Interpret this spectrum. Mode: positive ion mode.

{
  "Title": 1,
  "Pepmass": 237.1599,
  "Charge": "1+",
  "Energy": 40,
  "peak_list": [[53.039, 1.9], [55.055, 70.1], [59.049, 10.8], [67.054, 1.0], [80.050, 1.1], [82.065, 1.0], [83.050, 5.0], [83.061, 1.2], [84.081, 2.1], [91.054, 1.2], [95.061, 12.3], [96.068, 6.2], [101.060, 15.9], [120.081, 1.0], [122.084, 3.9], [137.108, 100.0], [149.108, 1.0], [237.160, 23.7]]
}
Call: Best ion formula, uncertain: C13H21N2O2+. Confidence 0.69. Retention 195 s.
Peak formulas, by exact mass: 55.055 C4H7+ | 59.049 C3H7O+ | 83.050 C5H7O+ | 95.061 C5H7N2+ | 101.060 C5H9O2+ | 137.108 C8H13N2+ | 237.160 precursor

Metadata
Organism or sample type: Homo sapiens
Instrument: Thermo Fusion Tribrid Orbitrap
Material: feces
Extract: 80% methanol with 0.1% formic acid
Sample metadata: treatment: defined diet; chromatography: Reversed phase; BEH C18 column (2.1 × 100 mm, 1.7 µm particle size; )
Dataset: Global profiling for human feces
Accession: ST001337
